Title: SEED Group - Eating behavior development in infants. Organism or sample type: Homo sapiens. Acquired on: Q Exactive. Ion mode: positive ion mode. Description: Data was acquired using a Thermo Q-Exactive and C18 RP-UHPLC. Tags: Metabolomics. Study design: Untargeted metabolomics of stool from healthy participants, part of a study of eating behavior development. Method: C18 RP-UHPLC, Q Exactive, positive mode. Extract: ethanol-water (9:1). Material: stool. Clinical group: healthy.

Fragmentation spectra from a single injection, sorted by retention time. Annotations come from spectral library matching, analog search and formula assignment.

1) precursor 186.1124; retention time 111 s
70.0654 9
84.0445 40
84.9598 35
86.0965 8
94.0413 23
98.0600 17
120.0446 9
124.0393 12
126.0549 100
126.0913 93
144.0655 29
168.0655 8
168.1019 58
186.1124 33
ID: Composition C9H16NO3+; not identified further.
Peaks: m/z 70.0654 C4H8N+ (C5H8O3 lost) | m/z 84.0445 C4H6NO+ (C5H10O2 lost) | m/z 86.0965 C5H12N+ (C4H4O3 lost) | m/z 94.0413 C6H6O+• | m/z 98.0600 C5H8NO+ (C4H8O2 lost) | m/z 120.0446 C7H6NO+ (C2H10O2 lost) | m/z 124.0393 C6H6NO2+ (C3H10O lost) | m/z 126.0549 C6H8NO2+ (C3H8O lost) | m/z 126.0913 C7H12NO+ (C2H4O2 lost) | m/z 144.0655 C6H10NO3+ (C3H6 lost) | m/z 168.1019 C9H14NO2+ (H2O lost) | m/z 186.1124 precursor

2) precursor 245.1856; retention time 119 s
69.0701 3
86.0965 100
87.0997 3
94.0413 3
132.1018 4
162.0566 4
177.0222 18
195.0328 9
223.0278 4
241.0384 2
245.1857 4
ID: [M+H]+ of C12H24N2O3. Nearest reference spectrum Leucylleucine, CC(C)CC(N)C(O)=NC(CC(C)C)C(=O)O; the fit is partial, so an isomer is as likely. Ambiguous: H-Leu-Ile-OH (CCC(C)C(NC(=O)C(N)CC(C)C)C(=O)O) fits too. (Organic acids and derivatives > Carboxylic acids and derivatives).
Peaks: m/z 86.0965 C5H12N+ (C7H13NO3 lost) | m/z 132.1018 C6H14NO2+ (C6H11NO lost) | m/z 245.1857 precursor

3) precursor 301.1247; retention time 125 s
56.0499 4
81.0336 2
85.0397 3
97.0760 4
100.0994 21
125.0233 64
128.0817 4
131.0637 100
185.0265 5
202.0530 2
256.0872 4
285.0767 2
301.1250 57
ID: Not annotated.

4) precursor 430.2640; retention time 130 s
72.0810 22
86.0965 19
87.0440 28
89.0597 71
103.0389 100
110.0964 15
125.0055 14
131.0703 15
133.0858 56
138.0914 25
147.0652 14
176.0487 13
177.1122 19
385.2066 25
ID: Composition C18H40NO10+; not identified further.
Peaks: m/z 87.0440 C4H7O2+ | m/z 89.0597 C4H9O2+ | m/z 103.0389 C4H7O3+ | m/z 131.0703 C6H11O3+ | m/z 147.0652 C6H11O4+ | m/z 177.1122 C8H17O4+ | m/z 385.2066 C16H33O10+ (C2H7N lost)

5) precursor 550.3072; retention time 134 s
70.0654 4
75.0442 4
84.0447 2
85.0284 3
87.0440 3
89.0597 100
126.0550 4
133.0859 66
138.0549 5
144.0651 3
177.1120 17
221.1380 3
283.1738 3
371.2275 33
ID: Likely formula C22H44O14 ([M+NH4]+, ion C22H48NO14+). Class: Organooxygen compounds.
Peaks: m/z 75.0442 C3H7O2+ | m/z 89.0597 C4H9O2+ | m/z 177.1120 C8H17O4+ | m/z 371.2275 C16H35O9+ (C6H13NO5 lost)
Candidates for C22H44O14 [M+NH4]+, with the chance of each: OCCOCCOCCOCCOCCOCCOCCOCCOC1OC(CO)C(O)C(O)C1O (in silico) (0.20) | none of these (0.80)

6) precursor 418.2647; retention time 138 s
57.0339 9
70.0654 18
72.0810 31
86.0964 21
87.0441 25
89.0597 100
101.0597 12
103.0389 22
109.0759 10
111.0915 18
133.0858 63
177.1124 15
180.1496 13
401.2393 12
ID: Composition C17H40NO10+; not identified further.
Peaks: m/z 57.0339 C3H5O+ | m/z 87.0441 C4H7O2+ | m/z 89.0597 C4H9O2+ | m/z 101.0597 C5H9O2+ | m/z 103.0389 C4H7O3+ | m/z 177.1124 C8H17O4+ | m/z 401.2393 C17H37O10+ (NH3 lost)

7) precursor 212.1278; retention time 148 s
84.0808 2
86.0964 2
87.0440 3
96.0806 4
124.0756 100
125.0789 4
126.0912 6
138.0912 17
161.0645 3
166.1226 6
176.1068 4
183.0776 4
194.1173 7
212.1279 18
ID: Composition C11H18NO3+; not identified further.
Peaks: m/z 124.0756 C7H10NO+ (C4H8O2 lost) | m/z 126.0912 C7H12NO+ (C4H6O2 lost) | m/z 138.0912 C8H12NO+ (C3H6O2 lost) | m/z 166.1226 C10H16NO+ (CH2O2 lost) | m/z 176.1068 C11H14NO+ (2 H2O lost) | m/z 194.1173 C11H16NO2+ (H2O lost) | m/z 212.1279 precursor

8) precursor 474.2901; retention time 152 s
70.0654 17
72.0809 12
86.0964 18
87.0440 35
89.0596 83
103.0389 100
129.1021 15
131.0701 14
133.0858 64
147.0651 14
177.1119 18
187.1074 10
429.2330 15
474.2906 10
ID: Likely formula C20H40O11 ([M+NH4]+, ion C20H44NO11+).
Peaks: m/z 87.0440 C4H7O2+ | m/z 89.0596 C4H9O2+ | m/z 103.0389 C4H7O3+ | m/z 131.0701 C6H11O3+ | m/z 147.0651 C6H11O4+ | m/z 177.1119 C8H17O4+ | m/z 429.2330 C18H37O11+ (C2H7N lost) | m/z 474.2906 precursor
Candidates for C20H40O11 [M+NH4]+, with the chance of each: CCOC(=O)COCCOCCOCCOCCOCCOCCOCCOCCO (in silico) (0.11) | COC(=O)CCOCCOCCOCCOCCOCCOCCOCCOCCO (0.04) | none of these (0.85)

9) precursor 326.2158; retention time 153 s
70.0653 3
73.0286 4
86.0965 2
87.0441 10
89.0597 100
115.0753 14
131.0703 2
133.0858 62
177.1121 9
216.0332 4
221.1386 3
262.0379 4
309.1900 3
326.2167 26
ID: Likely formula C14H28O7 ([M+NH4]+, ion C14H32NO7+).
Peaks: m/z 73.0286 C3H5O2+ | m/z 87.0441 C4H7O2+ | m/z 89.0597 C4H9O2+ | m/z 115.0753 C6H11O2+ | m/z 177.1121 C8H17O4+ (C6H15NO3 lost) | m/z 326.2167 precursor
Candidates, with the chance of each: 21-Crown-7, C1COCCOCCOCCOCCOCCOCCO1 as [M+NH4]+ (0.45) | C=COCCOCCOCCOCCOCCOCCO as [M+NH4]+ (0.12) | 2-methyl-1,3,6,9,12,15,18-heptaoxacycloicosane, CC1OCCOCCOCCOCCOCCOCCO1 as [M+NH4]+ (0.07) | NCCOCCOCCOCCOCCOCCOCCO as [M+H]+ (0.03) | none of these (0.33)

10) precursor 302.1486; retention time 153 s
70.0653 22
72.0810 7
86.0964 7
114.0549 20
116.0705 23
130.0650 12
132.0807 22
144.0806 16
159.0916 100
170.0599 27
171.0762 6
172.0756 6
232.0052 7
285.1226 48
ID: Level 3: C16H19N3O3 | [M+H]+ | trp-pro or isomer | NC(Cc1c[nH]c2ccccc12)C(=O)N1CCCC1C(=O)O. Compound class: Carboxylic acids and derivatives.
Peaks: m/z 132.0807 C9H10N+ (C7H10N2O3 lost) | m/z 144.0806 C10H10N+ (C6H10N2O3 lost) | m/z 159.0916 C10H11N2+ (C6H9NO3 lost) | m/z 170.0599 C11H8NO+ (C5H12N2O2 lost) | m/z 285.1226 C16H17N2O3+ (NH3 lost)

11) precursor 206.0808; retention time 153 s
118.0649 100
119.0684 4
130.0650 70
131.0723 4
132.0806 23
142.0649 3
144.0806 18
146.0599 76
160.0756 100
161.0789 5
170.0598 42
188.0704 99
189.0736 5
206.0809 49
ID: Level 2: Indolelactic acid | C11H11NO3 | [M+H]+ | O=C(O)C(O)Cc1c[nH]c2ccccc12 Stereochemistry is not determined. Compound class: Indoles and derivatives.
Peaks: m/z 118.0649 C8H8N+ (C3H4O3 lost) | m/z 130.0650 C9H8N+ indolylmethyl (quinolinium) | m/z 132.0806 C9H10N+ (C2H2O3 lost) | m/z 142.0649 C10H8N+ (CH2O2 + H2O lost) | m/z 144.0806 C10H10N+ (CH2O3 lost) | m/z 146.0599 C9H8NO+ (C2H4O2 lost) | m/z 160.0756 C10H10NO+ (CH2O2 lost) | m/z 170.0598 C11H8NO+ (2 H2O lost) | m/z 188.0704 C11H10NO2+ (H2O lost) | m/z 206.0809 precursor

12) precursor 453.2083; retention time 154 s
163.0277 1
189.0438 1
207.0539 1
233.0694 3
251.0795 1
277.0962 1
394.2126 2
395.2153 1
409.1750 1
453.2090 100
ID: Unknown.

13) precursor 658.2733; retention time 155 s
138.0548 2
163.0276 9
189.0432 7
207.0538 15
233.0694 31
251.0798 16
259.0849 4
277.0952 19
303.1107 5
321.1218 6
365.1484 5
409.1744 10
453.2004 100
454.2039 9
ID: No confident match or formula.

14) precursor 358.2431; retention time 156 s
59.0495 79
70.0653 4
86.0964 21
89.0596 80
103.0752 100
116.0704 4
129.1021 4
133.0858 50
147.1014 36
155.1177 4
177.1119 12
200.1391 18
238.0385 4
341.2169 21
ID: Composition C15H36NO8+; not identified further. Class: Organooxygen compounds.
Peaks: m/z 59.0495 C3H7O+ | m/z 89.0596 C4H9O2+ | m/z 103.0752 C5H11O2+ | m/z 147.1014 C7H15O3+ | m/z 177.1119 C8H17O4+ (C7H19NO4 lost) | m/z 341.2169 C15H33O8+ (NH3 lost)

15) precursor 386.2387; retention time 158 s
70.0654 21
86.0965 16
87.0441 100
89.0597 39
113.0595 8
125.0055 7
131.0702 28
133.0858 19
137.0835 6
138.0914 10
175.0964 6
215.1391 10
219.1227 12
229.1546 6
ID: Composition C16H36NO9+; not identified further.
Peaks: m/z 87.0441 C4H7O2+ | m/z 89.0597 C4H9O2+ | m/z 113.0595 C6H9O2+ | m/z 131.0702 C6H11O3+ | m/z 175.0964 C8H15O4+

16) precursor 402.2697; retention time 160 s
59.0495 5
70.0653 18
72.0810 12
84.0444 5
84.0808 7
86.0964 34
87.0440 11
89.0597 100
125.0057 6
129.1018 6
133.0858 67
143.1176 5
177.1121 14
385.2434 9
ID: Composition C17H40NO9+; not identified further. Class: Organooxygen compounds.
Peaks: m/z 59.0495 C3H7O+ | m/z 87.0440 C4H7O2+ | m/z 89.0597 C4H9O2+ | m/z 177.1121 C8H17O4+ | m/z 385.2434 C17H37O9+ (NH3 lost)

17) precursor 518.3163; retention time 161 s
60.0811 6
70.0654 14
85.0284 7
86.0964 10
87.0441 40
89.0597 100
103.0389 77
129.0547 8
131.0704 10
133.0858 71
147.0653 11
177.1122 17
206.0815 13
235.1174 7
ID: Likely formula C22H44O12 ([M+NH4]+, ion C22H48NO12+). Class: Carboxylic acids and derivatives.
Peaks: m/z 85.0284 C4H5O2+ | m/z 87.0441 C4H7O2+ | m/z 89.0597 C4H9O2+ | m/z 103.0389 C4H7O3+ | m/z 129.0547 C6H9O3+ | m/z 131.0704 C6H11O3+ | m/z 147.0653 C6H11O4+ | m/z 177.1122 C8H17O4+ | m/z 206.0815 C11H12NO3+ | m/z 235.1174 C10H19O6+
Candidates for C22H44O12 [M+NH4]+, with the chance of each: CCOC(=O)COCCOCCOCCOCCOCCOCCOCCOCCOCCO (in silico) (0.20) | COC(=O)CCOCCOCCOCCOCCOCCOCCOCCOCCOCCO (0.03) | none of these (0.77)

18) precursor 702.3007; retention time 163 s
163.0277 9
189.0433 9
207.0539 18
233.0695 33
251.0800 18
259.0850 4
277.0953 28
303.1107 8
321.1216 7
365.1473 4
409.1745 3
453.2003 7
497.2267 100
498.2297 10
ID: Not annotated.

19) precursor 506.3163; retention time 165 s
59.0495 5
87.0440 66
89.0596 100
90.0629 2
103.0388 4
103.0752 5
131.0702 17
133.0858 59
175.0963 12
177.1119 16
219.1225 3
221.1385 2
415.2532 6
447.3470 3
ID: Likely formula C21H44O12 ([M+NH4]+, ion C21H48NO12+). Class: Organooxygen compounds.
Peaks: m/z 59.0495 C3H7O+ | m/z 87.0440 C4H7O2+ | m/z 89.0596 C4H9O2+ | m/z 103.0752 C5H11O2+ | m/z 131.0702 C6H11O3+ | m/z 175.0963 C8H15O4+ | m/z 177.1119 C8H17O4+ | m/z 415.2532 C18H39O10+ (C3H9NO2 lost)

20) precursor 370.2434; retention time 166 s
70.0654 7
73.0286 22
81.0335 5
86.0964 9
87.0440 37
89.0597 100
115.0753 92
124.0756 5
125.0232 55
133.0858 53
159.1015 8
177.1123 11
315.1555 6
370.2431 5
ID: Likely formula C16H32O8 ([M+NH4]+, ion C16H36NO8+).
Peaks: m/z 73.0286 C3H5O2+ | m/z 81.0335 C5H5O+ | m/z 87.0440 C4H7O2+ | m/z 89.0597 C4H9O2+ | m/z 115.0753 C6H11O2+ | m/z 125.0232 C6H5O3+ | m/z 159.1015 C8H15O3+ | m/z 177.1123 C8H17O4+ (C8H19NO4 lost) | m/z 370.2431 precursor

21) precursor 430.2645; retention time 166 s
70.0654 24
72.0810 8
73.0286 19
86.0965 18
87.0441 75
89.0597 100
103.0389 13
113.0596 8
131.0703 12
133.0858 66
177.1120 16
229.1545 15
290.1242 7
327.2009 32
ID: Composition C18H40NO10+; not identified further. Class: Organooxygen compounds.
Peaks: m/z 73.0286 C3H5O2+ | m/z 87.0441 C4H7O2+ | m/z 89.0597 C4H9O2+ | m/z 103.0389 C4H7O3+ | m/z 113.0596 C6H9O2+ | m/z 131.0703 C6H11O3+ | m/z 177.1120 C8H17O4+ | m/z 327.2009 C14H31O8+ (C4H9NO2 lost)

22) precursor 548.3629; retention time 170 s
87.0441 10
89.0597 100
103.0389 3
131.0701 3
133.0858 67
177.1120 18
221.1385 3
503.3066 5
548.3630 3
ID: Likely formula C24H50O12 ([M+NH4]+, ion C24H54NO12+). Class: Organooxygen compounds.
Peaks: m/z 87.0441 C4H7O2+ | m/z 89.0597 C4H9O2+ | m/z 177.1120 C8H17O4+ | m/z 503.3066 C22H47O12+ (C2H7N lost) | m/z 548.3630 precursor
Candidates for C24H50O12 [M+NH4]+, with the chance of each: CCOCCOCCOCCOCCOCCOCCOCCOCCOCCOCCOCCO (in silico) (0.13) | none of these (0.87)

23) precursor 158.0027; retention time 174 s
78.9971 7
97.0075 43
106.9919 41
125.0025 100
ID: No annotation.

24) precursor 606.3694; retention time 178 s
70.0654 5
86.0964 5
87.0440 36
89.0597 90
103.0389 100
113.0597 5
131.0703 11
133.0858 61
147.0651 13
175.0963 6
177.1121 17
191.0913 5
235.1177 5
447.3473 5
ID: Likely formula C26H52O14 ([M+NH4]+, ion C26H56NO14+).
Peaks: m/z 87.0440 C4H7O2+ | m/z 89.0597 C4H9O2+ | m/z 103.0389 C4H7O3+ | m/z 113.0597 C6H9O2+ | m/z 131.0703 C6H11O3+ | m/z 147.0651 C6H11O4+ | m/z 175.0963 C8H15O4+ | m/z 177.1121 C8H17O4+ | m/z 191.0913 C8H15O5+ | m/z 235.1177 C10H19O6+
Candidates for C26H52O14 [M+NH4]+, with the chance of each: CCOC(=O)COCCOCCOCCOCCOCCOCCOCCOCCOCCOCCOCCO (in silico) (0.11) | COC(=O)CCOCCOCCOCCOCCOCCOCCOCCOCCOCCOCCOCCO (0.06) | none of these (0.83)

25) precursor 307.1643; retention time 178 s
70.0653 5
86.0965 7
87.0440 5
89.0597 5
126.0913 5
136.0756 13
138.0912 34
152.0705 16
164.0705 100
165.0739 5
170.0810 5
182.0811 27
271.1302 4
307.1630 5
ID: Composition C16H23N2O4+; not identified further.
Peaks: m/z 70.0653 C4H8N+ | m/z 86.0965 C5H12N+ | m/z 87.0440 C4H7O2+ | m/z 126.0913 C7H12NO+ (C9H11NO3 lost) | m/z 136.0756 C8H10NO+ (C8H13NO3 lost) | m/z 138.0912 C8H12NO+ (C8H11NO3 lost) | m/z 152.0705 C8H10NO2+ (C8H13NO2 lost) | m/z 164.0705 C9H10NO2+ (C7H13NO2 lost) | m/z 170.0810 C8H12NO3+ (C8H11NO lost) | m/z 182.0811 C9H12NO3+ (C7H11NO lost) | m/z 307.1630 precursor

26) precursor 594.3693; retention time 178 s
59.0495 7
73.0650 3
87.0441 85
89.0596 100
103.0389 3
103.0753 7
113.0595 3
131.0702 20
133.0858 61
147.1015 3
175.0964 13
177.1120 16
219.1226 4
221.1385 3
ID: Likely formula C25H52O14 ([M+NH4]+, ion C25H56NO14+).
Peaks: m/z 59.0495 C3H7O+ | m/z 87.0441 C4H7O2+ | m/z 89.0596 C4H9O2+ | m/z 103.0753 C5H11O2+ | m/z 131.0702 C6H11O3+ | m/z 175.0964 C8H15O4+ | m/z 177.1120 C8H17O4+

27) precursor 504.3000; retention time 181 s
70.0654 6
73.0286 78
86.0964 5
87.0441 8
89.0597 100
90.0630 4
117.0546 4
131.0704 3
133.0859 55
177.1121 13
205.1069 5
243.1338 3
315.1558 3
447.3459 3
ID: Likely formula C21H42O12 ([M+NH4]+, ion C21H46NO12+). Class: Carboxylic acids and derivatives.
Peaks: m/z 73.0286 C3H5O2+ | m/z 87.0441 C4H7O2+ | m/z 89.0597 C4H9O2+ | m/z 177.1121 C8H17O4+ | m/z 205.1069 C9H17O5+

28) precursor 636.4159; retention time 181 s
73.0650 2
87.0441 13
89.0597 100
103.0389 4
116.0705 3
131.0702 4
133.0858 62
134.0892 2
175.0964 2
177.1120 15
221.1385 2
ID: Likely formula C28H58O14 ([M+NH4]+, ion C28H62NO14+). Class: Organooxygen compounds.
Peaks: m/z 87.0441 C4H7O2+ | m/z 89.0597 C4H9O2+ | m/z 103.0389 C4H7O3+ | m/z 131.0702 C6H11O3+ | m/z 177.1120 C8H17O4+
Candidates for C28H58O14 [M+NH4]+, with the chance of each: CCOCCOCCOCCOCCOCCOCCOCCOCCOCCOCCOCCOCCOCCO (0.19) | OCCOCCOCCOCCOCCOCCOCCCCOCCOCCOCCOCCOCCOCCO (in silico) (0.13) | none of these (0.68)

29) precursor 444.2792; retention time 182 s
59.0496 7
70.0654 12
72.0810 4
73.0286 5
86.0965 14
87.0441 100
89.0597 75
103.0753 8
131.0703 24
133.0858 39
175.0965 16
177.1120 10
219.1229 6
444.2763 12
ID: Likely formula C19H38O10 ([M+NH4]+, ion C19H42NO10+).
Peaks: m/z 59.0496 C3H7O+ | m/z 73.0286 C3H5O2+ | m/z 87.0441 C4H7O2+ | m/z 89.0597 C4H9O2+ | m/z 103.0753 C5H11O2+ | m/z 131.0703 C6H11O3+ | m/z 175.0965 C8H15O4+ | m/z 177.1120 C8H17O4+ | m/z 219.1229 C10H19O5+ | m/z 444.2763 precursor
Candidates for C19H38O10 [M+NH4]+, with the chance of each: COCCOCCOCCOCCOCCOCCOCCOCCC(=O)OC (0.14) | OCCOCCOCCOCCOCCOCCOCCOCCOCC1CO1 (0.05) | none of these (0.81)

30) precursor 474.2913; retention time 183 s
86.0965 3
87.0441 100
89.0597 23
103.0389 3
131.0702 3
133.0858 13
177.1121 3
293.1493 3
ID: Likely formula C20H40O11 ([M+NH4]+, ion C20H44NO11+). Class: Organooxygen compounds.
Peaks: m/z 87.0441 C4H7O2+ | m/z 89.0597 C4H9O2+
Candidates for C20H40O11 [M+NH4]+, with the chance of each: CC(=O)OCCOCCOCCOCCOCCOCCOCCOCCOCCO (in silico) (0.23) | none of these (0.77)

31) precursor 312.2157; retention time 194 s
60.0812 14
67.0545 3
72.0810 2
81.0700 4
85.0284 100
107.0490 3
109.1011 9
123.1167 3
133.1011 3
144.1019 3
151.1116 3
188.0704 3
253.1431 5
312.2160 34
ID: Fragments are those of a acylcarnitine. Mass fits CAR 10:2, C17H29NO4, as [M+H]+.
Peaks: m/z 60.0812 C3H10N+ | m/z 85.0284 C4H5O2+ | m/z 109.1011 C8H13+ | m/z 253.1431 C14H21O4+ (C3H9N lost) | m/z 312.2160 precursor

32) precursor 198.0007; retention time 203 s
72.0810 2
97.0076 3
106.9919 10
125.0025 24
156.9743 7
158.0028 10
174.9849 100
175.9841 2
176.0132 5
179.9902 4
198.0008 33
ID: Unknown.

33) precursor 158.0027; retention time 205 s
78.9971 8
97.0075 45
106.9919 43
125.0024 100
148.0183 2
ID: Unknown.
